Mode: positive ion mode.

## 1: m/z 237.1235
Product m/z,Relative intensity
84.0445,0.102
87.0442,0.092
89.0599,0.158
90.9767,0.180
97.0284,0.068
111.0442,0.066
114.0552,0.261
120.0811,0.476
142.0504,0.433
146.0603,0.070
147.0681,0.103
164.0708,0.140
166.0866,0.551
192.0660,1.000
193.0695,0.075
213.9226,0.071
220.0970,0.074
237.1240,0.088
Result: C12H17N2O3+; most likely C12H16N2O3 as [M+H]+. No structure assigned. Retention 1.0 min.
Structure candidates for C12H16N2O3 [M+H]+, most likely first: 0.10 Ala-phe, CC(N)C(=O)NC(Cc1ccccc1)C(=O)O | 0.90 something else
Peak assignments: 84.0445 C4H6NO+ | 87.0442 C4H7O2+ | 97.0284 C5H5O2+ | 111.0442 C6H7O2+ | 114.0552 C5H8NO2+ | 120.0811 C8H10N+ | 142.0504 C6H8NO3+ loss of C6H9N | 146.0603 C9H8NO+ loss of C3H9NO2 | 147.0681 C9H9NO+• | 164.0708 C9H10NO2+ loss of C3H7NO | 166.0866 C9H12NO2+ loss of C3H5NO | 192.0660 C10H10NO3+ loss of C2H7N | 220.0970 C12H14NO3+ loss of NH3 | 237.1240 C12H17N2O3+ precursor

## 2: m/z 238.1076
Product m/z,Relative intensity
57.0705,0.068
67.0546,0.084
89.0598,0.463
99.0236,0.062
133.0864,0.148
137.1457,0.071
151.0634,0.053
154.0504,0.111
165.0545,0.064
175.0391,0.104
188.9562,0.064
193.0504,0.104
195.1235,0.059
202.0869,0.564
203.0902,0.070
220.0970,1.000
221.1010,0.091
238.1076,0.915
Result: C12H16NO4+; most likely C12H15NO4 as [M+H]+. No structure assigned. Retention 1.1 min.
Peak assignments: 57.0705 C4H9+ | 67.0546 C5H7+ | 89.0598 C4H9O2+ | 133.0864 C6H13O3+ | 154.0504 C7H8NO3+ loss of C5H8O | 165.0545 C9H9O3+ loss of C3H7NO | 175.0391 C10H7O3+ loss of C2H9NO | 193.0504 C10H9O4+ loss of C2H7N | 202.0869 C12H12NO2+ loss of 2 H2O | 220.0970 C12H14NO3+ loss of H2O | 238.1076 C12H16NO4+ precursor

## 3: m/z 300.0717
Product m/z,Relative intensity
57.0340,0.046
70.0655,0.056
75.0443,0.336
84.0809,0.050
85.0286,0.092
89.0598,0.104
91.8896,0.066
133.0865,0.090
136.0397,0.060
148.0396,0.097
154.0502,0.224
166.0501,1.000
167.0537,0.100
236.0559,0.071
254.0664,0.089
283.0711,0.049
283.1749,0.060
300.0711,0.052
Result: C12H14NO8+; most likely C12H13NO8 as [M+H]+. No structure assigned. Retention 1.2 min.
Peak assignments: 57.0340 C3H5O+ | 70.0655 C4H8N+ | 75.0443 C3H7O2+ | 84.0809 C5H10N+ | 85.0286 C4H5O2+ | 89.0598 C4H9O2+ | 136.0397 C7H6NO2+ | 148.0396 C8H6NO2+ | 154.0502 C7H8NO3+ | 166.0501 C8H8NO3+ | 236.0559 C11H10NO5+ loss of CH2O2 + H2O | 254.0664 C11H12NO6+ loss of CH2O2 | 300.0711 C12H14NO8+ precursor

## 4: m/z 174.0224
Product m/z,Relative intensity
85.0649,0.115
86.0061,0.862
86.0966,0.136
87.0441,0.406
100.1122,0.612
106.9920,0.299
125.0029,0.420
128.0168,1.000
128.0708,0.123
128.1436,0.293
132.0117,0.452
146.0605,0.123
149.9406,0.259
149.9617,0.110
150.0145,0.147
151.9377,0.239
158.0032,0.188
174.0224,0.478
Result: Ion formula C6H8NO3S+; adduct and structure open. Retention 1.2 min.
Structure candidates for C6H7NO3S [M+H]+, most likely first: 0.16 CC(=O)C1=NC(C(=O)O)CS1 (in silico) | 0.11 7-oxo-4-thia-1-azabicyclo[3.2.0]heptane-2-carboxylic acid, O=C(O)C1CSC2CC(=O)N21 | 0.04 7-oxo-4-thia-1-azabicyclo[3.2.0]heptane-3-carboxylic acid, O=C(O)C1CN2C(=O)CC2S1 | 0.69 something else
Peak assignments: 86.0061 C3H4NS+ loss of C3H4O3 | 87.0441 C4H7O2+ loss of C2HNOS | 128.0168 C5H6NOS+ loss of CH2O2 | 132.0117 C4H6NO2S+ loss of C2H2O | 158.0032 C6H6O3S+• | 174.0224 C6H8NO3S+ precursor

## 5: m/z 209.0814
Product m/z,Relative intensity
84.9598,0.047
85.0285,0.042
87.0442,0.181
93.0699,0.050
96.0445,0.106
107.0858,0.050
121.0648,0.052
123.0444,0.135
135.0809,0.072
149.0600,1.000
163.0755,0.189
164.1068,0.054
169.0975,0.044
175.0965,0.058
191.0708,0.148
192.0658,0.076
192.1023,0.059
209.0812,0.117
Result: Ion formula C11H13O4+; adduct and structure open. Retention 1.3 min.
Peak assignments: 85.0285 C4H5O2+ | 87.0442 C4H7O2+ | 93.0699 C7H9+ | 107.0858 C8H11+ | 121.0648 C8H9O+ loss of C3H4O3 | 123.0444 C7H7O2+ loss of C4H6O2 | 135.0809 C9H11O+ loss of C2H2O3 | 149.0600 C9H9O2+ loss of C2H4O2 | 163.0755 C10H11O2+ loss of CH2O2 | 191.0708 C11H11O3+ loss of H2O | 209.0812 C11H13O4+ precursor

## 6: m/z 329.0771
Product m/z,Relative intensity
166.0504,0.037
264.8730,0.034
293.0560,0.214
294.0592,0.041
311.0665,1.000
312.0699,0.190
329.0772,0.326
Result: C16H13N2O6+; most likely C16H12N2O6 as [M+H]+. No structure assigned. Retention 1.3 min.
Structure candidates for C16H12N2O6 [M+H]+, most likely first: 0.16 Actinocin, Cc1c2oc3c(C)ccc(C(=O)O)c3nc-2c(C(=O)O)c(N)c1=O | 0.10 O=C(O)c1cccc(N=CC=Nc2cccc(C(=O)O)c2O)c1O | 0.05 O=C(O)c1cc(N=CC=Nc2ccc(O)c(C(=O)O)c2)ccc1O | 0.04 O=C(O)c1ccc(N=CC=Nc2ccc(C(=O)O)c(O)c2)cc1O | 0.65 something else
Peak assignments: 293.0560 C16H9N2O4+ loss of 2 H2O | 311.0665 C16H11N2O5+ loss of H2O | 329.0772 C16H13N2O6+ precursor

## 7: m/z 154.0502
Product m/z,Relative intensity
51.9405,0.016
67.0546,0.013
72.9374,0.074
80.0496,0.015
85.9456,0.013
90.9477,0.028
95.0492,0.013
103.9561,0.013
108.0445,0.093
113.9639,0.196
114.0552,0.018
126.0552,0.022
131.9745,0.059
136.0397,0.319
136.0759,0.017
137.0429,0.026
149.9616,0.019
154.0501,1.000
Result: C7H8NO3+; most likely C7H7NO3 as [M+H]+. No structure assigned. Retention 1.3 min.
Structure candidates for C7H7NO3 [M+H]+, most likely first: 0.32 5-Aminosalicylic acid, Nc1ccc(O)c(C(=O)O)c1 | 0.06 Iso-maleimycin, O=C1NC(=O)C2=C1CC(O)C2 | 0.06 2-Amino-5-hydroxybenzoic acid, Nc1ccc(O)cc1C(=O)O | 0.06 3-Hydroxyanthranilic acid, Nc1c(O)cccc1C(=O)O | 0.50 something else
Peak assignments: 67.0546 C5H7+ loss of C2HNO3 | 80.0496 C5H6N+ loss of C2H2O3 | 95.0492 C6H7O+ loss of CHNO2 | 108.0445 C6H6NO+ loss of CH2O2 | 126.0552 C6H8NO2+ loss of CO | 136.0397 C7H6NO2+ loss of H2O | 154.0501 C7H8NO3+ precursor

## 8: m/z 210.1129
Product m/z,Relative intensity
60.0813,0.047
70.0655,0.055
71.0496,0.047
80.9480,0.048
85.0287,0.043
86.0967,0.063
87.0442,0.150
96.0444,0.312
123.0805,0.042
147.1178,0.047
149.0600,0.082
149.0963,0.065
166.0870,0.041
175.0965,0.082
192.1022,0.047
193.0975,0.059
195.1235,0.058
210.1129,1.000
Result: Ion formula C11H16NO3+; adduct and structure open. Retention 1.5 min.
Peak assignments: 60.0813 C3H10N+ | 70.0655 C4H8N+ | 71.0496 C4H7O+ | 85.0287 C4H5O2+ | 86.0967 C5H12N+ | 87.0442 C4H7O2+ | 96.0444 C5H6NO+ | 123.0805 C8H11O+ loss of C3H5NO2 | 149.0600 C9H9O2+ loss of C2H7NO | 149.0963 C10H13O+ loss of CH3NO2 | 166.0870 C9H12NO2+ loss of C2H4O | 192.1022 C11H14NO2+ loss of H2O | 210.1129 C11H16NO3+ precursor

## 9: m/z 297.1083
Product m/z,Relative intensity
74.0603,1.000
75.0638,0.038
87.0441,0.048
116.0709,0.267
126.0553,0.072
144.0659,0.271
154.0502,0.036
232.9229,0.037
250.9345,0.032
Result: C13H17N2O6+; most likely C13H16N2O6 as [M+H]+. No structure assigned. Retention 1.6 min.
Peak assignments: 74.0603 C3H8NO+ | 87.0441 C4H7O2+ | 116.0709 C5H10NO2+ | 126.0553 C6H8NO2+ | 144.0659 C6H10NO3+

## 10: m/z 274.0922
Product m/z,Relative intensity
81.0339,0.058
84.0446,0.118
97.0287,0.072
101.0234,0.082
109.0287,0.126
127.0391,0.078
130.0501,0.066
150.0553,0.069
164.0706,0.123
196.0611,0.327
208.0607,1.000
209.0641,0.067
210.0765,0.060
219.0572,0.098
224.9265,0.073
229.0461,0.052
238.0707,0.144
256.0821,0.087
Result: Ion formula C11H16NO7+; adduct and structure open. Likely class: Carboxylic acids and derivatives. Retention 1.7 min.
Structure candidates, most likely first: 0.13 O=CC(OC(=O)C1CCC(=O)N1)C(O)C(O)C(O)CO as [M+H-H2O]+ (in silico) | 0.06 NC(CCC(=O)O)C(=O)OC(C=O)C(O)C(O)C(O)CO as [M+H-2H2O]+ | 0.03 NC(CCC(=O)OCC(=O)C(O)C(O)C(O)CO)C(=O)O as [M+H-2H2O]+ | 0.78 something else
Peak assignments: 81.0339 C5H5O+ | 84.0446 C4H6NO+ | 97.0287 C5H5O2+ | 101.0234 C4H5O3+ | 109.0287 C6H5O2+ | 127.0391 C6H7O3+ | 130.0501 C5H8NO3+ | 150.0553 C8H8NO2+ | 164.0706 C9H10NO2+ | 196.0611 C9H10NO4+ loss of C2H6O3 | 208.0607 C10H10NO4+ loss of CH6O3 | 210.0765 C10H12NO4+ loss of CH2O2 + H2O | 238.0707 C11H12NO5+ loss of 2 H2O | 256.0821 C11H14NO6+ loss of H2O

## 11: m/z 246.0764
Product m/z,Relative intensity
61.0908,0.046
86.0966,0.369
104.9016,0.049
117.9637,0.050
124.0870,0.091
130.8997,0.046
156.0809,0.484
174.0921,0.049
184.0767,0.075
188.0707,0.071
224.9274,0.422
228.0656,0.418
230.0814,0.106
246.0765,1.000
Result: Ion formula C13H12NO4+; adduct and structure open. Retention 1.8 min.
Peak assignments: 156.0809 C11H10N+ loss of C2H2O4 | 174.0921 C11H12NO+ loss of C2O3 | 184.0767 C12H10NO+ loss of CH2O3 | 188.0707 C11H10NO2+ loss of C2H2O2 | 228.0656 C13H10NO3+ loss of H2O | 246.0765 C13H12NO4+ precursor

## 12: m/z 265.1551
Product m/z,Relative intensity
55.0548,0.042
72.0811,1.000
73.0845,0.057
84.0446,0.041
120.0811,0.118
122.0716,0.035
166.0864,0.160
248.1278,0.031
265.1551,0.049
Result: Neutral formula C14H20N2O3 ([M+H]+); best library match Valylphenylalanine, SMILES CC(C)C(N)C(=O)NC(Cc1ccccc1)C(=O)O. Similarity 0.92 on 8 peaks. Retention 2.0 min.
Peak assignments: 55.0548 C4H7+ | 72.0811 C4H10N+ valine immonium | 120.0811 C8H10N+ phenylalanine immonium | 166.0864 C9H12NO2+ (piece *NC(Cc1ccccc1)C(=O)O) | 265.1551 C14H21N2O3+ precursor

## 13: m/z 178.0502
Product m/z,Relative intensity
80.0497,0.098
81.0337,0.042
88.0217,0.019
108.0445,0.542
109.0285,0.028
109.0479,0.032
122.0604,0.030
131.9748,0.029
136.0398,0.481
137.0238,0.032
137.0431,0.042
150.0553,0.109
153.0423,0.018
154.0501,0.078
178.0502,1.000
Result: Ion formula C9H8NO3+; adduct and structure open. Retention 2.0 min.
Peak assignments: 80.0497 C5H6N+ loss of C4H2O3 | 81.0337 C5H5O+ loss of C4H3NO2 | 108.0445 C6H6NO+ loss of C3H2O2 | 109.0285 C6H5O2+ loss of C3H3NO | 122.0604 C7H8NO+ loss of C2O2 | 136.0398 C7H6NO2+ loss of C2H2O | 137.0238 C7H5O3+ loss of C2H3N | 150.0553 C8H8NO2+ loss of CO | 178.0502 C9H8NO3+ precursor

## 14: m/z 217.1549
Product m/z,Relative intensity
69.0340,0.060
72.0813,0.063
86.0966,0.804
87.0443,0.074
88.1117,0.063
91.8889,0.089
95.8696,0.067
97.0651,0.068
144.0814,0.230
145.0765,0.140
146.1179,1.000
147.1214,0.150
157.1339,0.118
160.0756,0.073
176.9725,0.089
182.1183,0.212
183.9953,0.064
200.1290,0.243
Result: C10H21N2O3+; most likely C10H20N2O3 as [M+H]+. No structure assigned. Likely class: Carboxylic acids and derivatives. Retention 2.0 min.
Structure candidates for C10H20N2O3 [M+H]+, most likely first: 0.07 COC(=O)C(CC(C)C)NC(=O)C(C)N (in silico) | 0.03 CCC(C)C(NC(=O)C(C)N)C(=O)OC (in silico) | 0.90 something else
Peak assignments: 69.0340 C4H5O+ | 72.0813 C4H10N+ | 86.0966 C5H12N+ | 87.0443 C4H7O2+ | 88.1117 C5H14N+ | 97.0651 C6H9O+ | 146.1179 C7H16NO2+ loss of C3H5NO | 157.1339 C8H17N2O+ loss of C2H4O2 | 182.1183 C10H16NO2+ loss of H2O + NH3 | 200.1290 C10H18NO3+ loss of NH3

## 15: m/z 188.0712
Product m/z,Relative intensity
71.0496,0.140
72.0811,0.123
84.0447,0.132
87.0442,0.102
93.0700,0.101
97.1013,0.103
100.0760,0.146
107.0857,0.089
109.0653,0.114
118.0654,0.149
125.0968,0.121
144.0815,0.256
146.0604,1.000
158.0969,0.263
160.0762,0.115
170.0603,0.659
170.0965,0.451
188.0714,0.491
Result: Ion formula C11H10NO2+; adduct and structure open. May be an in-source fragment. Retention 2.1 min.
Peak assignments: 84.0447 C4H6NO+ | 118.0654 C8H8N+ loss of C3H2O2 | 144.0815 C10H10N+ loss of CO2 | 146.0604 C9H8NO+ loss of C2H2O | 160.0762 C10H10NO+ loss of CO | 170.0603 C11H8NO+ loss of H2O | 188.0714 C11H10NO2+ precursor

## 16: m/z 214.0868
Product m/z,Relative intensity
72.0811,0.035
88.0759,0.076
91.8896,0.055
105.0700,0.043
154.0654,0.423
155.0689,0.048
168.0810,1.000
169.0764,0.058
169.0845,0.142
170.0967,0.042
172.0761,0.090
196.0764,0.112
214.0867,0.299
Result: Ion formula C13H12NO2+; adduct and structure open. Retention 2.1 min.
Peak assignments: 105.0700 C8H9+ | 154.0654 C11H8N+ loss of C2H4O2 | 168.0810 C12H10N+ loss of CH2O2 | 170.0967 C12H12N+ loss of CO2 | 172.0761 C11H10NO+ loss of C2H2O | 196.0764 C13H10NO+ loss of H2O | 214.0867 C13H12NO2+ precursor

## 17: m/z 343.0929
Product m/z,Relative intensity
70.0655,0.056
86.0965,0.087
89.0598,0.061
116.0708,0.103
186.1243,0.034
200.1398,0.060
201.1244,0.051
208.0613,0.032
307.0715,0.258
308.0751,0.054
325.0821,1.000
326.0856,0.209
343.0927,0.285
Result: Ion formula C17H15N2O6+; adduct and structure open. Retention 2.1 min.
Peak assignments: 70.0655 C4H8N+ | 307.0715 C17H11N2O4+ loss of 2 H2O | 325.0821 C17H13N2O5+ loss of H2O | 343.0927 C17H15N2O6+ precursor

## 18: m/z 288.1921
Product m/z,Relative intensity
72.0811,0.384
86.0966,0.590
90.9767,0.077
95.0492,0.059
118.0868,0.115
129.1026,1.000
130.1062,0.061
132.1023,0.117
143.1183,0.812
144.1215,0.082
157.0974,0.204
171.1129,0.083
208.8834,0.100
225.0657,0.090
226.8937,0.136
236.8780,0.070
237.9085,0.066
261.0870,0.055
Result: C13H26N3O4+; most likely C13H25N3O4 as [M+H]+. No structure assigned. Retention 2.1 min.
Structure candidates for C13H25N3O4 [M+H]+, most likely first: 0.31 Gly-Val-Leu, CC(C)CC(NC(=O)C(NC(=O)CN)C(C)C)C(=O)O | 0.07 Gly-Val-Ile, CCC(C)C(NC(=O)C(NC(=O)CN)C(C)C)C(=O)O | 0.62 something else
Peak assignments: 72.0811 C4H10N+ | 86.0966 C5H12N+ | 95.0492 C6H7O+ | 118.0868 C5H12NO2+ | 129.1026 C6H13N2O+ | 132.1023 C6H14NO2+ | 143.1183 C7H15N2O+ | 157.0974 C7H13N2O2+ | 171.1129 C8H15N2O2+

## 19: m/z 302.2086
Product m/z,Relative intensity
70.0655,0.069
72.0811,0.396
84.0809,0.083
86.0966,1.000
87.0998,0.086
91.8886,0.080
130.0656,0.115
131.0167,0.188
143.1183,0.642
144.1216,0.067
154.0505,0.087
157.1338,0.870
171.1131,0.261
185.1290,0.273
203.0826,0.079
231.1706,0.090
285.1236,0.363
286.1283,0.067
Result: C14H28N3O4+; most likely C14H27N3O4 as [M+H]+. No structure assigned. Retention 2.1 min.
Structure candidates for C14H27N3O4 [M+H]+, most likely first: 0.16 Ala-Val-Ile, CCC(C)C(NC(=O)C(NC(=O)C(C)N)C(C)C)C(=O)O | 0.12 Ala-Val-Leu, CC(C)CC(NC(=O)C(NC(=O)C(C)N)C(C)C)C(=O)O | 0.72 something else
Peak assignments: 70.0655 C4H8N+ | 72.0811 C4H10N+ | 84.0809 C5H10N+ | 86.0966 C5H12N+ | 130.0656 C9H8N+ | 143.1183 C7H15N2O+ | 154.0505 C7H8NO3+ | 157.1338 C8H17N2O+ | 171.1131 C8H15N2O2+ | 185.1290 C9H17N2O2+ | 231.1706 C11H23N2O3+ loss of C3H5NO

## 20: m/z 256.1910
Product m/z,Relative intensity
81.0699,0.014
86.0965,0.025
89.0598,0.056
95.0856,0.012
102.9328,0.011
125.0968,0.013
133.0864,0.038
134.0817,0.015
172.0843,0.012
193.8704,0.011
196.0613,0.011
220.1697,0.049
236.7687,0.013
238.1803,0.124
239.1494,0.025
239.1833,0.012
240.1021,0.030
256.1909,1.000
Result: Ion formula C14H26NO3+; adduct and structure open. Retention 2.1 min.
Peak assignments: 81.0699 C6H9+ | 86.0965 C5H12N+ | 95.0856 C7H11+ | 125.0968 C8H13O+ | 134.0817 C5H12NO3+ | 220.1697 C14H22NO+ loss of 2 H2O | 238.1803 C14H24NO2+ loss of H2O | 256.1909 C14H26NO3+ precursor

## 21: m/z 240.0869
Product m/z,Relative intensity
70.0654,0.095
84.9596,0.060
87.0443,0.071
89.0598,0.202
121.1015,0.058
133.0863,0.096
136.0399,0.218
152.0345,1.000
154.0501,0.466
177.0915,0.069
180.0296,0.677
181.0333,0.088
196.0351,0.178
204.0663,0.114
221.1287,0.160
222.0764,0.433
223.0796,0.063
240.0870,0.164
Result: C11H14NO5+; most likely C11H13NO5 as [M+H]+. No structure assigned. Retention 2.2 min.
Structure candidates for C11H13NO5 [M+H]+, most likely first: 0.08 CC(O)CC(=O)Nc1ccc(O)c(C(=O)O)c1 (in silico) | 0.07 O=C(CCCO)Nc1ccc(O)c(C(=O)O)c1 (in silico) | 0.85 something else
Peak assignments: 70.0654 C4H8N+ | 87.0443 C4H7O2+ | 89.0598 C4H9O2+ | 121.1015 C9H13+ | 136.0399 C7H6NO2+ | 152.0345 C7H6NO3+ loss of C4H8O2 | 154.0501 C7H8NO3+ loss of C4H6O2 | 180.0296 C8H6NO4+ loss of C3H8O | 204.0663 C11H10NO3+ loss of 2 H2O | 222.0764 C11H12NO4+ loss of H2O | 240.0870 C11H14NO5+ precursor

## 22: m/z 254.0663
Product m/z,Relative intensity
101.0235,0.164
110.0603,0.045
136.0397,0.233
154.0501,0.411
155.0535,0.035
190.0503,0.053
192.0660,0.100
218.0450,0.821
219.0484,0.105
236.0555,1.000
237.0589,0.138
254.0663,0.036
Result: Ion formula C11H12NO6+; adduct and structure open. Retention 2.2 min.
Peak assignments: 101.0235 C4H5O3+ | 110.0603 C6H8NO+ | 136.0397 C7H6NO2+ | 154.0501 C7H8NO3+ | 190.0503 C10H8NO3+ loss of CH2O2 + H2O | 192.0660 C10H10NO3+ loss of CH2O3 | 218.0450 C11H8NO4+ loss of 2 H2O | 236.0555 C11H10NO5+ loss of H2O | 254.0663 C11H12NO6+ precursor

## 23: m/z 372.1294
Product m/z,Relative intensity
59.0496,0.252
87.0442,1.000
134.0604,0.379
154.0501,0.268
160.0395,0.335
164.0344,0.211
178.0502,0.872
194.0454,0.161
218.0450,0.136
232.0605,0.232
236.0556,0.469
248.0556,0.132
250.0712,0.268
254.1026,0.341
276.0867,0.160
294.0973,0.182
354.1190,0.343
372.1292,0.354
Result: Ion formula C16H22NO9+; adduct and structure open. Retention 2.2 min.
Peak assignments: 59.0496 C3H7O+ | 87.0442 C4H7O2+ | 134.0604 C8H8NO+ | 154.0501 C7H8NO3+ | 160.0395 C9H6NO2+ | 164.0344 C8H6NO3+ | 178.0502 C9H8NO3+ | 194.0454 C9H8NO4+ | 236.0556 C11H10NO5+ | 250.0712 C12H12NO5+ | 254.1026 C12H16NO5+ | 276.0867 C14H14NO5+ loss of C2H8O4 | 294.0973 C14H16NO6+ loss of C2H6O3 | 354.1190 C16H20NO8+ loss of H2O | 372.1292 C16H22NO9+ precursor

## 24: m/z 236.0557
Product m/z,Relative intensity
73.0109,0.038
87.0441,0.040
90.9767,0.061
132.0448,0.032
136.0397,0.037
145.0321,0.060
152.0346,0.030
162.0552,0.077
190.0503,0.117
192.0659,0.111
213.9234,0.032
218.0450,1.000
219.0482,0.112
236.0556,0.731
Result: Ion formula C11H10NO5+; adduct and structure open. Retention 2.2 min.
Peak assignments: 162.0552 C9H8NO2+ loss of C2H2O3 | 190.0503 C10H8NO3+ loss of CH2O2 | 192.0659 C10H10NO3+ loss of CO2 | 218.0450 C11H8NO4+ loss of H2O | 236.0556 C11H10NO5+ precursor

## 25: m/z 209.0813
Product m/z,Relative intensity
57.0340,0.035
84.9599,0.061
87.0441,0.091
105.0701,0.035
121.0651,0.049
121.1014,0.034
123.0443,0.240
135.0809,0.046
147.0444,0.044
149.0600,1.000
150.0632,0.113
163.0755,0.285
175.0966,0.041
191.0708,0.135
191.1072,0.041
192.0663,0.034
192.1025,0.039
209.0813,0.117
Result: Ion formula C11H13O4+; adduct and structure open. Retention 2.2 min.
Peak assignments: 87.0441 C4H7O2+ | 121.0651 C8H9O+ loss of C3H4O3 | 123.0443 C7H7O2+ loss of C4H6O2 | 135.0809 C9H11O+ loss of C2H2O3 | 147.0444 C9H7O2+ loss of C2H6O2 | 149.0600 C9H9O2+ loss of C2H4O2 | 163.0755 C10H11O2+ loss of CH2O2 | 191.0708 C11H11O3+ loss of H2O | 209.0813 C11H13O4+ precursor

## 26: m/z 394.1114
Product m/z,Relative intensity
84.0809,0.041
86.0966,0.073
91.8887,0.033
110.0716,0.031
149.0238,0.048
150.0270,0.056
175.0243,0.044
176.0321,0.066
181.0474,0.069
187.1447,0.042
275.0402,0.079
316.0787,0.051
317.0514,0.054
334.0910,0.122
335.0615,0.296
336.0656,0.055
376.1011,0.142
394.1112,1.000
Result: Best formula C16H21NO9 as [M+Na]+; not identified further. Retention 2.2 min.
Peak assignments: 84.0809 C5H10N+ | 86.0966 C5H12N+ | 149.0238 C8H5O3+ | 175.0243 C6H7O6+ | 176.0321 C7H7NNaO3+ | 181.0474 C7H10NaO4+ | 275.0402 C10H11O9+ | 316.0787 C14H15NNaO6+ loss of C2H6O3 | 334.0910 C14H17NNaO7+ loss of C2H4O2 | 335.0615 C13H14NNaO8+• | 376.1011 C16H19NNaO8+ loss of H2O | 394.1112 C16H21NNaO9+ precursor

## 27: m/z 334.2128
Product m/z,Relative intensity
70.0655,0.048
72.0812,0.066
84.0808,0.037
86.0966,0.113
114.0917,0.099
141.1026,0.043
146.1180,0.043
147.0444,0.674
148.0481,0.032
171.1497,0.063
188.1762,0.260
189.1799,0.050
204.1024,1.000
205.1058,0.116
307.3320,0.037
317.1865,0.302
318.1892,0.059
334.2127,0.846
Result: Ion formula C18H28N3O3+; adduct and structure open. Retention 2.2 min.
Peak assignments: 70.0655 C4H8N+ | 72.0812 C4H10N+ | 86.0966 C5H12N+ | 114.0917 C6H12NO+ | 141.1026 C7H13N2O+ | 146.1180 C7H16NO2+ | 147.0444 C9H7O2+ | 171.1497 C9H19N2O+ | 188.1762 C9H22N3O+ | 204.1024 C12H14NO2+ | 317.1865 C18H25N2O3+ loss of NH3 | 334.2127 C18H28N3O3+ precursor

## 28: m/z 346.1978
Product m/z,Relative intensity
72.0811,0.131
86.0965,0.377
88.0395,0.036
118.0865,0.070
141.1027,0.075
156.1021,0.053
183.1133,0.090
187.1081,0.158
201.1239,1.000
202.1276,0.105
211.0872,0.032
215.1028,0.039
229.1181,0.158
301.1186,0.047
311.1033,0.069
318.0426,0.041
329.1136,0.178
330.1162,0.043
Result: C15H28N3O6+; most likely C15H27N3O6 as [M+H]+. No structure assigned. Retention 2.3 min.
Peak assignments: 72.0811 C4H10N+ | 86.0965 C5H12N+ | 118.0865 C5H12NO2+ | 141.1027 C7H13N2O+ | 156.1021 C8H14NO2+ | 183.1133 C9H15N2O2+ | 187.1081 C8H15N2O3+ | 201.1239 C9H17N2O3+ | 229.1181 C10H17N2O4+

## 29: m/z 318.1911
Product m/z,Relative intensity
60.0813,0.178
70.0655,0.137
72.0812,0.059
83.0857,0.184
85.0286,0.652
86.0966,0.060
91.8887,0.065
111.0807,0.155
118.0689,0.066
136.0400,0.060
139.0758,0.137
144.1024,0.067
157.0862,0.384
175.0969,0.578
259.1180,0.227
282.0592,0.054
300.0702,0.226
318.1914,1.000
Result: Fragments are those of a acylcarnitine. Mass fits CAR 8:1;O2, C15H27NO6, as [M+H]+. Retention 2.3 min.
Peak assignments: 60.0813 C3H10N+ | 70.0655 C4H8N+ | 72.0812 C4H10N+ | 83.0857 C6H11+ | 85.0286 C4H5O2+ | 86.0966 C5H12N+ | 111.0807 C7H11O+ | 136.0400 C7H6NO2+ | 139.0758 C8H11O2+ | 144.1024 C7H14NO2+ | 157.0862 C8H13O3+ | 175.0969 C8H15O4+ | 259.1180 C12H19O6+ loss of C3H9N | 318.1914 C15H28NO6+ precursor

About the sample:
Organism or sample type: Homo sapiens
Acquired on: Q Exactive
Preparation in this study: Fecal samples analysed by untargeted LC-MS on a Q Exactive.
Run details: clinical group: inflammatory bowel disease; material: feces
Title: IBD Stool Samples Metabolomics
Tags: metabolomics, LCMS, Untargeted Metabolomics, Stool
